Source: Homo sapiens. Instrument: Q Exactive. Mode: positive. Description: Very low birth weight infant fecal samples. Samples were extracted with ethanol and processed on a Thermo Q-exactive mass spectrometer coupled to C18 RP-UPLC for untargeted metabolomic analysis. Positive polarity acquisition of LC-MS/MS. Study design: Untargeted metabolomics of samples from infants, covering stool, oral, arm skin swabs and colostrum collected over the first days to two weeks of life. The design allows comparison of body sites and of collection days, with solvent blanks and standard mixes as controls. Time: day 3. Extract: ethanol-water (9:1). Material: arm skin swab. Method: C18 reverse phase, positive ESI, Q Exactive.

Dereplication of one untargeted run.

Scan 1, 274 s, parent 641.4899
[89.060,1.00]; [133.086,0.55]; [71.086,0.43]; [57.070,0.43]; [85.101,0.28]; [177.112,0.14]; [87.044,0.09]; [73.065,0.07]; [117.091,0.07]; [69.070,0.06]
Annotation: C33H69O11+; most likely C33H68O11 as [M+H]+. No structure assigned. Likely class: Organooxygen compounds. Estimated probability 0.98.
Annotated peaks: 57.070 = C4H9+ | 69.070 = C5H9+ | 71.086 = C5H11+ | 73.065 = C4H9O+ | 85.101 = C6H13+ | 87.044 = C4H7O2+ | 89.060 = C4H9O2+ | 117.091 = C6H13O2+ | 177.112 = C8H17O4+
Ranked candidates for C33H68O11 [M+H]+: C13-Alcohol-10-ethoxylate, CCCCCCCCCCCCCOCCOCCOCCOCCOCCOCCOCCOCCOCCOCCO: 30% | CC(C)CCCCCCCCCCOCCOCCOCCOCCOCCOCCOCCOCCOCCOCCO: 7% | something else: 63%

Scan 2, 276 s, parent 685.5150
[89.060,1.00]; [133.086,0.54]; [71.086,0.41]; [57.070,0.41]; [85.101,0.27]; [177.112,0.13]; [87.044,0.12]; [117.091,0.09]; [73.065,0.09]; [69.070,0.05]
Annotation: C35H73O12+; most likely C35H72O12 as [M+H]+. No structure assigned. Likely class: Organooxygen compounds. Estimated probability 0.99.
Annotated peaks: 57.070 = C4H9+ | 69.070 = C5H9+ | 71.086 = C5H11+ | 73.065 = C4H9O+ | 85.101 = C6H13+ | 87.044 = C4H7O2+ | 89.060 = C4H9O2+ | 117.091 = C6H13O2+ | 177.112 = C8H17O4+
Ranked candidates for C35H72O12 [M+H]+: CCCCCCCCCCCCCOCCOCCOCCOCCOCCOCCOCCOCCOCCOCCOCCO: 30% | CC(C)CCCCCCCCCCOCCOCCOCCOCCOCCOCCOCCOCCOCCOCCOCCO: 9% | CCCCCCC(C)CCCCCOCCOCCOCCOCCOCCOCCOCCOCCOCCOCCOCCO (in silico): 3% | something else: 58%

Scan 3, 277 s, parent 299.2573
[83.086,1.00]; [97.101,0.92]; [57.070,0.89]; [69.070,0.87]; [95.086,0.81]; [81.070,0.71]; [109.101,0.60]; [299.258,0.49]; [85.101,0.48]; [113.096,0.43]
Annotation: Ion formula C18H35O3+; adduct and structure open. Estimated probability 1.00.
Annotated peaks: 57.070 = C4H9+ | 69.070 = C5H9+ | 81.070 = C6H9+ | 83.086 = C6H11+ | 85.101 = C6H13+ | 95.086 = C7H11+ | 97.101 = C7H13+ | 109.101 = C8H13+ | 113.096 = C7H13O+ | 299.258 = precursor

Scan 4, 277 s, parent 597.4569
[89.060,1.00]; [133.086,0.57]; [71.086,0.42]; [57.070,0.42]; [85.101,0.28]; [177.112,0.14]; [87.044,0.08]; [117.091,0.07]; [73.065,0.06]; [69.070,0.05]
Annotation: C31H65O10+; most likely C31H64O10 as [M+H]+. No structure assigned. Estimated probability 0.99.
Annotated peaks: 57.070 = C4H9+ | 69.070 = C5H9+ | 71.086 = C5H11+ | 73.065 = C4H9O+ | 85.101 = C6H13+ | 87.044 = C4H7O2+ | 89.060 = C4H9O2+ | 117.091 = C6H13O2+ | 177.112 = C8H17O4+
Ranked candidates for C31H64O10 [M+H]+: CCCCCCCCCCCCCOCCOCCOCCOCCOCCOCCOCCOCCOCCO: 29% | CC(C)CCCCCCCCCCOCCOCCOCCOCCOCCOCCOCCOCCOCCO: 6% | CCCCCCCCCCC(C)COCCOCCOCCOCCOCCOCCOCCOCCOCCO: 3% | something else: 62%

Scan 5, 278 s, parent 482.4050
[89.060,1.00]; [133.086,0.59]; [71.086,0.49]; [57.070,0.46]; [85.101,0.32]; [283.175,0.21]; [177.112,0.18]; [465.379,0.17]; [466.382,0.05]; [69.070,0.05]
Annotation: C25H56NO7+; most likely C25H52O7 as [M+NH4]+. No structure assigned. Likely class: Organooxygen compounds. Estimated probability 1.00.
Annotated peaks: 57.070 = C4H9+ | 69.070 = C5H9+ | 71.086 = C5H11+ | 85.101 = C6H13+ | 283.175 = C12H27O7+ | 465.379 = C25H53O7+ loss of NH3
Ranked candidates for C25H52O7 [M+NH4]+: CCCCCCCCCCCCCOCCOCCOCCOCCOCCOCCO: 30% | CC(C)CCCCCCCCCCOCCOCCOCCOCCOCCOCCO: 11% | something else: 59%

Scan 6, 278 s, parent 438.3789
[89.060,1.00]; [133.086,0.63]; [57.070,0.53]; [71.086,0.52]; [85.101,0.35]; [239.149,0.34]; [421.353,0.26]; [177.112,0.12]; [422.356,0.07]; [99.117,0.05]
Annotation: C23H52NO6+; most likely C23H48O6 as [M+NH4]+. No structure assigned. Likely class: Organooxygen compounds. Estimated probability 0.99.
Annotated peaks: 57.070 = C4H9+ | 71.086 = C5H11+ | 85.101 = C6H13+ | 99.117 = C7H15+ | 239.149 = C10H23O6+ | 421.353 = C23H49O6+ loss of NH3
Ranked candidates for C23H48O6 [M+NH4]+: 2-[2-[2-[2-(2-tridecoxyethoxy)ethoxy]ethoxy]ethoxy]ethanol, CCCCCCCCCCCCCOCCOCCOCCOCCOCCO: 30% | something else: 70%

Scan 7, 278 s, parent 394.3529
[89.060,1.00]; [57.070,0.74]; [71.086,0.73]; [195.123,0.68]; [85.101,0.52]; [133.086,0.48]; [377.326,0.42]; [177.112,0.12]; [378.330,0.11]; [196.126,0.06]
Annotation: C21H48NO5+; most likely C21H44O5 as [M+NH4]+. No structure assigned. Estimated probability 0.99.
Annotated peaks: 57.070 = C4H9+ | 71.086 = C5H11+ | 85.101 = C6H13+ | 195.123 = C8H19O5+ | 377.326 = C21H45O5+ loss of NH3
Ranked candidates for C21H44O5 [M+NH4]+: 2-[2-[2-(2-tridecoxyethoxy)ethoxy]ethoxy]ethanol, CCCCCCCCCCCCCOCCOCCOCCOCCO: 30% | 2-[2-[2-[2-(11-methyldodecoxy)ethoxy]ethoxy]ethoxy]ethanol, CC(C)CCCCCCCCCCOCCOCCOCCOCCO: 5% | something else: 65%

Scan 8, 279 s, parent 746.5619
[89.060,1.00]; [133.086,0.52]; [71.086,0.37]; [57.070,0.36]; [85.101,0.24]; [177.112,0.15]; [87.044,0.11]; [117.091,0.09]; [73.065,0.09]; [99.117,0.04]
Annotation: C37H80NO13+; most likely C37H76O13 as [M+NH4]+. No structure assigned. Likely class: Organooxygen compounds. Estimated probability 0.98.
Annotated peaks: 57.070 = C4H9+ | 71.086 = C5H11+ | 73.065 = C4H9O+ | 85.101 = C6H13+ | 87.044 = C4H7O2+ | 89.060 = C4H9O2+ | 99.117 = C7H15+ | 117.091 = C6H13O2+ | 177.112 = C8H17O4+
Ranked candidates for C37H76O13 [M+NH4]+: CCCCCCCCCCCCCOCCOCCOCCOCCOCCOCCOCCOCCOCCOCCOCCOCCO: 30% | CC(C)CCCCCCCCCCOCCOCCOCCOCCOCCOCCOCCOCCOCCOCCOCCOCCO: 6% | something else: 64%

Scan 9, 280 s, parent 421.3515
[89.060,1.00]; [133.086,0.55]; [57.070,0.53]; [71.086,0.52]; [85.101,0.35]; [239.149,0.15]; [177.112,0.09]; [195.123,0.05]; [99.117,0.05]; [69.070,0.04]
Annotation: C23H49O6+; most likely C23H48O6 as [M+H]+. No structure assigned. Estimated probability 0.98.
Annotated peaks: 57.070 = C4H9+ | 69.070 = C5H9+ | 71.086 = C5H11+ | 85.101 = C6H13+ | 99.117 = C7H15+ | 195.123 = C8H19O5+ | 239.149 = C10H23O6+
Ranked candidates for C23H48O6 [M+H]+: 2-[2-[2-[2-(2-tridecoxyethoxy)ethoxy]ethoxy]ethoxy]ethanol, CCCCCCCCCCCCCOCCOCCOCCOCCOCCO: 48% | something else: 52%

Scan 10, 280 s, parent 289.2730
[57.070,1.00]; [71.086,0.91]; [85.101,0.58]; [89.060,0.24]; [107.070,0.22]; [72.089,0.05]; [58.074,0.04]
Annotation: C17H37O3+; most likely C17H36O3 as [M+H]+. No structure assigned. Likely class: Organooxygen compounds. Estimated probability 1.00.
Annotated peaks: 57.070 = C4H9+ | 71.086 = C5H11+ | 85.101 = C6H13+ | 107.070 = C4H11O3+
Ranked candidates for C17H36O3 [M+H]+: 2-(2-tridecoxyethoxy)ethanol, CCCCCCCCCCCCCOCCOCCO: 27% | something else: 73%

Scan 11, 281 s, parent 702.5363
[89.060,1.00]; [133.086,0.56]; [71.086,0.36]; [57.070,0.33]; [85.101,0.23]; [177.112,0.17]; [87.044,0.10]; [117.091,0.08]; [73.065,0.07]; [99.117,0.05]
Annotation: C35H76NO12+; most likely C35H72O12 as [M+NH4]+. No structure assigned. Likely class: Organooxygen compounds. Estimated probability 0.96.
Annotated peaks: 57.070 = C4H9+ | 71.086 = C5H11+ | 73.065 = C4H9O+ | 85.101 = C6H13+ | 87.044 = C4H7O2+ | 89.060 = C4H9O2+ | 99.117 = C7H15+ | 117.091 = C6H13O2+ | 177.112 = C8H17O4+
Ranked candidates for C35H72O12 [M+NH4]+: CCCCCCCCCCCCCOCCOCCOCCOCCOCCOCCOCCOCCOCCOCCOCCO: 30% | CC(C)CCCCCCCCCCOCCOCCOCCOCCOCCOCCOCCOCCOCCOCCOCCO: 8% | something else: 62%

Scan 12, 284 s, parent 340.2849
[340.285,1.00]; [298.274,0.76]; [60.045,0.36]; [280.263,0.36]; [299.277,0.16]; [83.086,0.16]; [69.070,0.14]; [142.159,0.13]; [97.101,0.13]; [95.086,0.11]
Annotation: C20H38NO3+; most likely C20H37NO3 as [M+H]+. No structure assigned. Likely class: Fatty Acyls. Estimated probability 0.80.
Annotated peaks: 60.045 = C2H6NO+ | 69.070 = C5H9+ | 83.086 = C6H11+ | 95.086 = C7H11+ | 97.101 = C7H13+ | 142.159 = C9H20N+ | 280.263 = C18H34NO+ loss of C2H4O2 | 298.274 = C18H36NO2+ loss of C2H2O | 340.285 = precursor

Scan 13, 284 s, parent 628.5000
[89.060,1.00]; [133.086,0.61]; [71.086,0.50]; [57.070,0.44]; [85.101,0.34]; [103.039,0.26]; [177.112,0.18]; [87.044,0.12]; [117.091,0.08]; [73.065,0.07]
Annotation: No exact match. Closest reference: Polidocanol, CCCCCCCCCCCCOCCOCCOCCOCCOCCOCCOCCOCCOCCO ([M+NH4]+ 600.4681), shifted by +28.0313 (+C2H4). Formula C32H66O10, [M+NH4]+. Likely change: C2H4 more (chain two carbons longer, or two methyls). Treat the relationship as a lead only.
Annotated peaks: 57.070 = C4H9+ | 71.086 = C5H11+ | 73.065 = C4H9O+ | 85.101 = C6H13+ | 87.044 = C4H7O2+ | 89.060 = C4H9O2+ | 117.091 = C6H13O2+ | 177.112 = C8H17O4+

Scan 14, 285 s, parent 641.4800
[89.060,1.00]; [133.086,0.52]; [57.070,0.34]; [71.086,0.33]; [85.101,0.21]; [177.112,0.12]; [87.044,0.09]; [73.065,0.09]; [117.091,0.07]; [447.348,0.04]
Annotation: C33H69O11+; most likely C33H68O11 as [M+H]+. No structure assigned. Estimated probability 0.99.
Annotated peaks: 57.070 = C4H9+ | 71.086 = C5H11+ | 73.065 = C4H9O+ | 85.101 = C6H13+ | 87.044 = C4H7O2+ | 89.060 = C4H9O2+ | 117.091 = C6H13O2+ | 177.112 = C8H17O4+
Ranked candidates for C33H68O11 [M+H]+: C13-Alcohol-10-ethoxylate, CCCCCCCCCCCCCOCCOCCOCCOCCOCCOCCOCCOCCOCCOCCO: 30% | CC(C)CCCCCCCCCCOCCOCCOCCOCCOCCOCCOCCOCCOCCOCCO: 7% | something else: 63%

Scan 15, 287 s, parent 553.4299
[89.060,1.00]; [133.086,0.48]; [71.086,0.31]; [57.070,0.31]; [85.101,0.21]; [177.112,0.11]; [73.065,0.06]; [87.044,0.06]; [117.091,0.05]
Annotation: Ion formula C29H61O9+; adduct and structure open. Likely class: Organooxygen compounds. Estimated probability 0.99.
Annotated peaks: 57.070 = C4H9+ | 71.086 = C5H11+ | 73.065 = C4H9O+ | 85.101 = C6H13+ | 87.044 = C4H7O2+ | 89.060 = C4H9O2+ | 117.091 = C6H13O2+ | 177.112 = C8H17O4+

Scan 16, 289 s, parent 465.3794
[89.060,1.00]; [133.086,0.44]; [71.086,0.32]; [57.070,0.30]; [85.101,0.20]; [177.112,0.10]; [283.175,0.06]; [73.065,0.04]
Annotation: C25H53O7+; most likely C25H52O7 as [M+H]+. No structure assigned. Estimated probability 0.97.
Annotated peaks: 57.070 = C4H9+ | 71.086 = C5H11+ | 73.065 = C4H9O+ | 85.101 = C6H13+ | 283.175 = C12H27O7+
Ranked candidates for C25H52O7 [M+H]+: CCCCCCCCCCCCCOCCOCCOCCOCCOCCOCCO: 30% | CC(C)CCCCCCCCCCOCCOCCOCCOCCOCCOCCO: 12% | something else: 58%

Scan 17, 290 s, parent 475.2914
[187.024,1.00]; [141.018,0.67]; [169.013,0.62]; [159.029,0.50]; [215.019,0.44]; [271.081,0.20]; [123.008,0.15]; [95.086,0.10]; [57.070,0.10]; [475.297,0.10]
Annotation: C24H43O9+; most likely C24H42O9 as [M+H]+. No structure assigned. Likely class: Carboxylic acids and derivatives. Estimated probability 0.94.
Annotated peaks: 57.070 = C4H9+ | 95.086 = C7H11+ | 141.018 = C6H5O4+ | 159.029 = C6H7O5+ | 169.013 = C7H5O5+ | 187.024 = C7H7O6+ | 215.019 = C8H7O7+

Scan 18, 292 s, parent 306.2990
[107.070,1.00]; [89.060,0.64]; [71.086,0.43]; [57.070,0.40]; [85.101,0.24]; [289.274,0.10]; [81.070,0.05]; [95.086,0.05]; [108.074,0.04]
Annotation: C17H40NO3+; most likely C17H36O3 as [M+NH4]+. No structure assigned. Estimated probability 0.98.
Annotated peaks: 57.070 = C4H9+ | 71.086 = C5H11+ | 81.070 = C6H9+ | 85.101 = C6H13+ | 95.086 = C7H11+ | 107.070 = C4H11O3+ | 289.274 = C17H37O3+ loss of NH3
Ranked candidates for C17H36O3 [M+NH4]+: 2-(2-tridecoxyethoxy)ethanol, CCCCCCCCCCCCCOCCOCCO: 17% | something else: 83%

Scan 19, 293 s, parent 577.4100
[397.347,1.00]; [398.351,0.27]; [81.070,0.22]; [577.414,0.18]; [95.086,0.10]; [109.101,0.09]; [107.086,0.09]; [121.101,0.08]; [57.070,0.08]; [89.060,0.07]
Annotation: C34H57O7+; most likely C34H56O7 as [M+H]+. No structure assigned. Likely class: Steroids and steroid derivatives. Estimated probability 0.93.
Annotated peaks: 57.070 = C4H9+ | 81.070 = C6H9+ | 95.086 = C7H11+ | 107.086 = C8H11+ | 109.101 = C8H13+ | 397.347 = C28H45O+ | 577.414 = precursor
Ranked candidates for C34H56O7 [M+H]+: CC(C)C(C)CCC(C)C1CCC2C3C(=O)C=C4CC(OC5OC(CO)C(O)C(O)C5O)CCC4(C)C3CCC12C (in silico): 11% | CC(C)C(C)CCC(C)C1CCC2C3CC=C4CC(OC5OC(CO)C(O)C(O)C5O)CCC4(C)C3C(=O)CC12C: 4% | something else: 85%

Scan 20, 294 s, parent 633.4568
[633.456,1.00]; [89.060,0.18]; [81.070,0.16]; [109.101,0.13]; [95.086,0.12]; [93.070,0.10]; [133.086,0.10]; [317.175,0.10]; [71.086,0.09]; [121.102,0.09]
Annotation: C32H66NaO10+; most likely C32H66O10 as [M+Na]+. No structure assigned. Likely class: Organooxygen compounds. Another ion of the same compound would help confirm this. Estimated probability 0.92.
Annotated peaks: 71.086 = C5H11+ | 81.070 = C6H9+ | 89.060 = C4H9O2+ | 93.070 = C7H9+ | 95.086 = C7H11+ | 109.101 = C8H13+ | 633.456 = precursor
